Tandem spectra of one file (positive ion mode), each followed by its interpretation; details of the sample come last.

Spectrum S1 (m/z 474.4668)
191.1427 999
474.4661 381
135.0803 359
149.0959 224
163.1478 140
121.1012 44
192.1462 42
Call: Formula only (level 4): C32H59NO, [M+H]+. Observed at 472 s.
Peaks:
474.4661 C32H60NO+ precursor
191.1427 C13H19O+
163.1478 C12H19+
149.0959 C10H13O+
135.0803 C9H11O+
121.1012 C9H13+

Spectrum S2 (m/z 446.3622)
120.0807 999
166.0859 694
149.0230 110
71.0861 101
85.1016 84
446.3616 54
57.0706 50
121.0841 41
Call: C28H47NO3, [M+H]+, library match (level 2). SMILES CCCCCCCCCCCCCCCCCCC(=O)NC(Cc1ccccc1)C(=O)O Chain isomers are possible. Observed at 480 s.
Peaks:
446.3616 C28H48NO3+ precursor
166.0859 C9H12NO2+
120.0807 C8H10N+

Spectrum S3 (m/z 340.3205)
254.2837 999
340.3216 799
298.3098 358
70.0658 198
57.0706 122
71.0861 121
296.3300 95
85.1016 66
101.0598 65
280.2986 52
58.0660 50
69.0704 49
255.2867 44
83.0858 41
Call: Composition C21H42NO2+; not identified further. Observed at 521 s.
Peaks:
340.3216 C21H42NO2+ precursor
254.2837 C17H36N+ (C4H6O2 lost)
101.0598 C5H9O2+
85.1016 C6H13+
83.0858 C6H11+
71.0861 C5H11+
70.0658 C4H8N+
69.0704 C5H9+
58.0660 C3H8N+
57.0706 C4H9+

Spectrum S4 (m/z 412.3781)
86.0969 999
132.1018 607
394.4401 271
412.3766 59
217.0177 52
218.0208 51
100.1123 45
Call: Composition C25H50NO3+; not identified further. Likely class: Carboxylic acids and derivatives. Observed at 525 s.
Peaks:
412.3766 C25H50NO3+ precursor
132.1018 C6H14NO2+
100.1123 C6H14N+
86.0969 C5H12N+

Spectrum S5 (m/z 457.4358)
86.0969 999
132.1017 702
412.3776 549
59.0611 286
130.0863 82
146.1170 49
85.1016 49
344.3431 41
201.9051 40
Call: C27H57N2O3+; most likely C27H53NO3 as [M+NH4]+. No structure assigned. Likely class: Carboxylic acids and derivatives. Observed at 526 s.
Possible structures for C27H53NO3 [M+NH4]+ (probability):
17% 2-(henicosanoylamino)-4-methylpentanoic acid, CCCCCCCCCCCCCCCCCCCCC(=O)NC(CC(C)C)C(=O)O (in silico)
3% 2-(henicosanoylamino)-3-methylpentanoic acid, CCCCCCCCCCCCCCCCCCCCC(=O)NC(C(=O)O)C(C)CC (in silico)
80% not listed
Peaks:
146.1170 C7H16NO2+
132.1017 C6H14NO2+
130.0863 C6H12NO2+
86.0969 C5H12N+
85.1016 C6H13+
59.0611 C2H7N2+

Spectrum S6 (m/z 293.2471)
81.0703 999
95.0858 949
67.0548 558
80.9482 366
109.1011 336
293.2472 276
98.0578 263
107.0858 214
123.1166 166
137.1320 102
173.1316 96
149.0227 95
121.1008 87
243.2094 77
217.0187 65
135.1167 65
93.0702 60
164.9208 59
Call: Composition C19H33O2+; not identified further. Likely class: Fatty Acyls. Observed at 534 s.
Peaks:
293.2472 C19H33O2+ precursor
137.1320 C10H17+
135.1167 C10H15+
123.1166 C9H15+
121.1008 C9H13+
109.1011 C8H13+
107.0858 C8H11+
95.0858 C7H11+
93.0702 C7H9+
81.0703 C6H9+
67.0548 C5H7+

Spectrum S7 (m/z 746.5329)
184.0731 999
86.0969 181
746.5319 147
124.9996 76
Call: [M+H]+ of PC 32:2;O, C40H76NO9P. Observed at 572 s.
Peaks:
746.5319 C40H77NO9P+ precursor
184.0731 C5H15NO4P+
124.9996 C2H6O4P+
86.0969 C5H12N+

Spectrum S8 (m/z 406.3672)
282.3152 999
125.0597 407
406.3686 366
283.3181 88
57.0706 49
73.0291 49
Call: C26H48NO2+; most likely C26H47NO2 as [M+H]+. No structure assigned. Observed at 573 s.
Possible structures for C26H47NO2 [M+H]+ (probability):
14% 4-[2-(octadecylamino)ethyl]benzene-1,2-diol, CCCCCCCCCCCCCCCCCCNCCc1ccc(O)c(O)c1
86% not listed
Peaks:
406.3686 C26H48NO2+ precursor
282.3152 C19H40N+
125.0597 C7H9O2+
73.0291 C3H5O2+
57.0706 C4H9+

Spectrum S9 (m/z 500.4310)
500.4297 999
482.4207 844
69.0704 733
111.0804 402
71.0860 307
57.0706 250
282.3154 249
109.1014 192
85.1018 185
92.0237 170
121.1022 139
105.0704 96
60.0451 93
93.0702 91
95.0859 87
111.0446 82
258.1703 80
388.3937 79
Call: Best ion formula, uncertain: C29H58NO5+. Observed at 593 s.
Peaks:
500.4297 C29H58NO5+ precursor
482.4207 C29H56NO4+ (H2O lost)
388.3937 C27H50N+
282.3154 C19H40N+
258.1703 C13H24NO4+
121.1022 C9H13+
111.0804 C7H11O+
111.0446 C6H7O2+
109.1014 C8H13+
105.0704 C8H9+
95.0859 C7H11+
93.0702 C7H9+
85.1018 C6H13+
71.0860 C5H11+
69.0704 C5H9+
60.0451 C2H6NO+
57.0706 C4H9+

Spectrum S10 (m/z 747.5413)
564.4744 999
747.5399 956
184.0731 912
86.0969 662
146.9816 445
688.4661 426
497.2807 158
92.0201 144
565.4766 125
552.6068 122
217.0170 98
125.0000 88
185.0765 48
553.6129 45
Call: Composition C41H77N2NaO6P+; not identified further. Observed at 606 s.
Peaks:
747.5399 C41H77N2NaO6P+ precursor
146.9816 C2H5NaO4P+
86.0969 C5H12N+

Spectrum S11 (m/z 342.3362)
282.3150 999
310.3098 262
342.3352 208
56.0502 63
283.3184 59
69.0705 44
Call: C21H44NO2+; most likely C21H43NO2 as [M+H]+. No structure assigned. Observed at 620 s.
Peaks:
342.3352 C21H44NO2+ precursor
282.3150 C19H40N+ (C2H4O2 lost)
69.0705 C5H9+
56.0502 C3H6N+

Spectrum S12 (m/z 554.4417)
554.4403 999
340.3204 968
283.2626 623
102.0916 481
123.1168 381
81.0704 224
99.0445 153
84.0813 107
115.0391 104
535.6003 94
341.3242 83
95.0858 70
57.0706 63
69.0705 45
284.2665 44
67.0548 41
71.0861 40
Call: Composition C32H60NO6+; not identified further. Likely class: Fatty Acyls. Observed at 637 s.
Peaks:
554.4403 C32H60NO6+ precursor
340.3204 C21H42NO2+
283.2626 C18H35O2+
123.1168 C9H15+
115.0391 C5H7O3+
102.0916 C5H12NO+
99.0445 C5H7O2+
95.0858 C7H11+
84.0813 C5H10N+
81.0704 C6H9+
71.0861 C5H11+
69.0705 C5H9+
67.0548 C5H7+
57.0706 C4H9+

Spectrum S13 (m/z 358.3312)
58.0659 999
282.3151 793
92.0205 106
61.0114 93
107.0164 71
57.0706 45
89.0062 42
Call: Composition C21H44NO3+; not identified further. Observed at 647 s.
Peaks:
282.3151 C19H40N+ (C2H4O3 lost)
58.0659 C3H8N+
57.0706 C4H9+

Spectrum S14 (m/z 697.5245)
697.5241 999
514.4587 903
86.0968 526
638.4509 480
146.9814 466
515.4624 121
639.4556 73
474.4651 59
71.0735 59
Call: Composition C37H75N2NaO6P+; not identified further. Observed at 648 s.
Peaks:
697.5241 C37H75N2NaO6P+ precursor
638.4509 C34H66NNaO6P+ (C3H9N lost)
514.4587 C32H61NNaO2+
474.4651 C30H61NNaO+
146.9814 C2H5NaO4P+
86.0968 C5H12N+

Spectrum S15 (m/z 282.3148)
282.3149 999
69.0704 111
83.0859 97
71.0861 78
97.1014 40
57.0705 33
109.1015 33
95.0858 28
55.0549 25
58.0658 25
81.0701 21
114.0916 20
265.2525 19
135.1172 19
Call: Composition C19H40N+; not identified further. Observed at 667 s.
Peaks:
282.3149 C19H40N+ precursor
109.1015 C8H13+
97.1014 C7H13+
95.0858 C7H11+
83.0859 C6H11+
81.0701 C6H9+
71.0861 C5H11+
69.0704 C5H9+
58.0658 C3H8N+
57.0705 C4H9+
55.0549 C4H7+

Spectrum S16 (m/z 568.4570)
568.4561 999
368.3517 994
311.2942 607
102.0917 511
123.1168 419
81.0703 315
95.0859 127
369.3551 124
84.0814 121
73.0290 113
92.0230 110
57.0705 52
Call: C33H62NO6+; most likely C33H61NO6 as [M+H]+. No structure assigned. Observed at 692 s.
Possible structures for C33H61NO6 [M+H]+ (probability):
22% CCCCCCCCCCCCCCCCCC(=O)OCCN1C(C)(C)CC(OC(=O)CCC(=O)O)CC1(C)C (in silico)
78% not listed
Peaks:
568.4561 C33H62NO6+ precursor
368.3517 C23H46NO2+
311.2942 C20H39O2+
123.1168 C9H15+
102.0917 C5H12NO+
95.0859 C7H11+
84.0814 C5H10N+
81.0703 C6H9+
73.0290 C3H5O2+
57.0705 C4H9+

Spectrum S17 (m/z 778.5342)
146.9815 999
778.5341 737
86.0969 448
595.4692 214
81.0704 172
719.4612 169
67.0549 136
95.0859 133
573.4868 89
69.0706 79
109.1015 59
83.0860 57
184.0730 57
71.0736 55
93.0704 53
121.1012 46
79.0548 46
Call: Composition C42H78NNaO8P+; not identified further. Observed at 707 s.
Peaks:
778.5341 C42H78NNaO8P+ precursor
719.4612 C39H69NaO8P+ (C3H9N lost)
146.9815 C2H5NaO4P+
121.1012 C9H13+
109.1015 C8H13+
95.0859 C7H11+
93.0704 C7H9+
86.0969 C5H12N+
83.0860 C6H11+
81.0704 C6H9+
79.0548 C6H7+
69.0706 C5H9+
67.0549 C5H7+

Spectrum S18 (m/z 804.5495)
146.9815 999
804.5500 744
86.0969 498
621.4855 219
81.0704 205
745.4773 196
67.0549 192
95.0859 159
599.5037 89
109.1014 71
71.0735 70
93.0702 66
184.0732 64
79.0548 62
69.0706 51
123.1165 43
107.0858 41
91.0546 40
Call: Composition C44H80NNaO8P+; not identified further. Observed at 737 s.
Peaks:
804.5500 C44H80NNaO8P+ precursor
745.4773 C41H71NaO8P+ (C3H9N lost)
146.9815 C2H5NaO4P+
123.1165 C9H15+
109.1014 C8H13+
107.0858 C8H11+
95.0859 C7H11+
93.0702 C7H9+
91.0546 C7H7+
86.0969 C5H12N+
81.0704 C6H9+
79.0548 C6H7+
69.0706 C5H9+
67.0549 C5H7+

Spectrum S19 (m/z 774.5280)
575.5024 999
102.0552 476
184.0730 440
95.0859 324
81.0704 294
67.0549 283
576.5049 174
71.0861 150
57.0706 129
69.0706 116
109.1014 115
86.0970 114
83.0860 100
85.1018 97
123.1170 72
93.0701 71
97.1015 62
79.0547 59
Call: C41H77NO10P+; most likely C41H76NO10P as [M+H]+. No structure assigned. Observed at 748 s.
Possible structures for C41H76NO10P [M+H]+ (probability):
30% CCCCCC=CCC=CCCCCCCCC(=O)OC(COC(=O)CCCCCCCCCCCCCCC)COP(=O)(O)OCCNCC(=O)O
3% CCCCCC=CCC=CCCCCCCCC(=O)OCC(COP(=O)(O)OCCNCC(=O)O)OC(=O)CCCCCCCCCCCCCCC (in silico)
67% not listed
Peaks:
575.5024 C37H67O4+
184.0730 C5H15NO4P+
123.1170 C9H15+
109.1014 C8H13+
102.0552 C4H8NO2+
97.1015 C7H13+
95.0859 C7H11+
93.0701 C7H9+
86.0970 C5H12N+
85.1018 C6H13+
83.0860 C6H11+
81.0704 C6H9+
79.0547 C6H7+
71.0861 C5H11+
69.0706 C5H9+
67.0549 C5H7+
57.0706 C4H9+

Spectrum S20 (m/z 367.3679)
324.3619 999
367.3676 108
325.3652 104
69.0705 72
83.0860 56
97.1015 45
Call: Composition C23H47N2O+; not identified further. Observed at 754 s.
Peaks:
367.3676 C23H47N2O+ precursor
324.3619 C22H46N+ (HNCO lost)
97.1015 C7H13+
83.0860 C6H11+
69.0705 C5H9+

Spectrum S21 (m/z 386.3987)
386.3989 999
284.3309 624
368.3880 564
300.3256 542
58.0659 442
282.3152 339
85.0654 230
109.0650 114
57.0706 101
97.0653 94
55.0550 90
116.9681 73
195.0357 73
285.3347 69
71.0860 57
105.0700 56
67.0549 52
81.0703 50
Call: Composition C24H52NO2+; not identified further. Observed at 754 s.
Peaks:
386.3989 C24H52NO2+ precursor
300.3256 C19H42NO+ (C5H10O lost)
284.3309 C19H42N+
282.3152 C19H40N+
97.0653 C6H9O+
85.0654 C5H9O+
81.0703 C6H9+
71.0860 C5H11+
67.0549 C5H7+
58.0659 C3H8N+
57.0706 C4H9+
55.0550 C4H7+

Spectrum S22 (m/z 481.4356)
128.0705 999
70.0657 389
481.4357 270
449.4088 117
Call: Best ion formula, uncertain: C29H57N2O3+. Another ion of the same compound would help confirm this. Observed at 767 s.
Peaks:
481.4357 C29H57N2O3+ precursor
128.0705 C6H10NO2+
70.0657 C4H8N+

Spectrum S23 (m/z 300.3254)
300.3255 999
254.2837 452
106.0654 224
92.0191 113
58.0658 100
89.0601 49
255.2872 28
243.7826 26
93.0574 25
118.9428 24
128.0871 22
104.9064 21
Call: Composition C19H42NO+; not identified further. Observed at 812 s.
Peaks:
300.3255 C19H42NO+ precursor
254.2837 C17H36N+ (C2H6O lost)
58.0658 C3H8N+

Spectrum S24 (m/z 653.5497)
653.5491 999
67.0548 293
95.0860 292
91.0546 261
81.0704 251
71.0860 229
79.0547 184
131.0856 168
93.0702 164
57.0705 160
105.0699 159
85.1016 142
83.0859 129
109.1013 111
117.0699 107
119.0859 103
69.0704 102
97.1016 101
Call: Composition C43H73O4+; not identified further. Observed at 817 s.
Peaks:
653.5491 C43H73O4+ precursor
131.0856 C10H11+
119.0859 C9H11+
117.0699 C9H9+
109.1013 C8H13+
105.0699 C8H9+
97.1016 C7H13+
95.0860 C7H11+
93.0702 C7H9+
91.0546 C7H7+
85.1016 C6H13+
83.0859 C6H11+
81.0704 C6H9+
79.0547 C6H7+
71.0860 C5H11+
69.0704 C5H9+
67.0548 C5H7+
57.0705 C4H9+

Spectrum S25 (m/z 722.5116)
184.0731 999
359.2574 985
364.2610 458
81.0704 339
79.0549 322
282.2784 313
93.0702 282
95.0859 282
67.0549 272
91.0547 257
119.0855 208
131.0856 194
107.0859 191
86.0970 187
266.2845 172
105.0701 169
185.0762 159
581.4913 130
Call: Composition C41H73NO7P+; not identified further. Observed at 836 s.
Peaks:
364.2610 C18H39NO4P+
266.2845 C18H36N+
184.0731 C5H15NO4P+
131.0856 C10H11+
119.0855 C9H11+
107.0859 C8H11+
105.0701 C8H9+
95.0859 C7H11+
93.0702 C7H9+
91.0547 C7H7+
86.0970 C5H12N+
81.0704 C6H9+
79.0549 C6H7+
67.0549 C5H7+

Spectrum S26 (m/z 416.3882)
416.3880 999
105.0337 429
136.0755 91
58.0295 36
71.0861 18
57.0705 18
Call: C28H50NO+; most likely C28H49NO as [M+H]+. No structure assigned. Observed at 839 s.
Possible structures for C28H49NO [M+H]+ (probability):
18% CCCCCCCCCCCCCCCCCCCCN(C)C(=O)c1ccccc1 (in silico)
82% not listed
Peaks:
416.3880 C28H50NO+ precursor
136.0755 C8H10NO+
105.0337 C7H5O+
71.0861 C5H11+
58.0295 C2H4NO+
57.0705 C4H9+

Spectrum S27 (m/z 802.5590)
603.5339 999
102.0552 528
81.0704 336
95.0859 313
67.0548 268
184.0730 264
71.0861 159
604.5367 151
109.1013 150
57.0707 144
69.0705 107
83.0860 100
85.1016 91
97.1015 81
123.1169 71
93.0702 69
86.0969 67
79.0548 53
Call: C43H81NO10P+; most likely C43H80NO10P as [M+H]+. No structure assigned. Observed at 864 s.
Possible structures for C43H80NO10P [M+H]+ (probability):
44% CCCCCC=CCC=CCCCCCCCC(=O)OC(COC(=O)CCCCCCCCCCCCCCCCC)COP(=O)(O)OCCNCC(=O)O
7% CCCCCCCCC=CCCCCCCCC(=O)OCC(COP(=O)(O)OCC(NC)C(=O)O)OC(=O)CCCCCCCC=CCCCCCCCC
3% CCCCCCCCC=CCCCCCCCC(=O)OCC(COP(=O)(O)OC(C)C(N)C(=O)O)OC(=O)CCCCCCCC=CCCCCCCCC
3% CCCCCCCCC=CCCCCCCCC(=O)OCC(COP(=O)(O)OCC(N)C(=O)OC)OC(=O)CCCCCCCC=CCCCCCCCC
43% not listed
Peaks:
603.5339 C39H71O4+
184.0730 C5H15NO4P+
123.1169 C9H15+
109.1013 C8H13+
102.0552 C4H8NO2+
97.1015 C7H13+
95.0859 C7H11+
93.0702 C7H9+
86.0969 C5H12N+
85.1016 C6H13+
83.0860 C6H11+
81.0704 C6H9+
79.0548 C6H7+
71.0861 C5H11+
69.0705 C5H9+
67.0548 C5H7+
57.0707 C4H9+

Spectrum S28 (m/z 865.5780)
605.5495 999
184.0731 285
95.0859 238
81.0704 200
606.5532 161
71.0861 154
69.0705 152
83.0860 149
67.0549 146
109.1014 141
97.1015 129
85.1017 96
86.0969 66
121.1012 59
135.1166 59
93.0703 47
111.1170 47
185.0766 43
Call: C45H86O13P+; most likely C45H85O13P as [M+H]+. No structure assigned. Observed at 878 s.
Peaks:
605.5495 C39H73O4+
184.0731 C9H12O4+•
135.1166 C10H15+
121.1012 C9H13+
111.1170 C8H15+
109.1014 C8H13+
97.1015 C7H13+
95.0859 C7H11+
93.0703 C7H9+
85.1017 C6H13+
83.0860 C6H11+
81.0704 C6H9+
71.0861 C5H11+
69.0705 C5H9+
67.0549 C5H7+

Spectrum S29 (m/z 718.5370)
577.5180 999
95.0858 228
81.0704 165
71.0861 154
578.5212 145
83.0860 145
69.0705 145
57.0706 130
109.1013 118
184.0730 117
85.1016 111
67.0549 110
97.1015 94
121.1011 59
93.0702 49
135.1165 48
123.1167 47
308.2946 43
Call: Composition C39H77NO8P+; not identified further. Observed at 894 s.
Peaks:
577.5180 C37H69O4+
308.2946 C20H38NO+
184.0730 C5H15NO4P+
135.1165 C10H15+
123.1167 C9H15+
121.1011 C9H13+
109.1013 C8H13+
97.1015 C7H13+
95.0858 C7H11+
93.0702 C7H9+
85.1016 C6H13+
83.0860 C6H11+
81.0704 C6H9+
71.0861 C5H11+
69.0705 C5H9+
67.0549 C5H7+
57.0706 C4H9+

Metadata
Species: Homo sapiens
Acquired on: Q-Exactive MS
Study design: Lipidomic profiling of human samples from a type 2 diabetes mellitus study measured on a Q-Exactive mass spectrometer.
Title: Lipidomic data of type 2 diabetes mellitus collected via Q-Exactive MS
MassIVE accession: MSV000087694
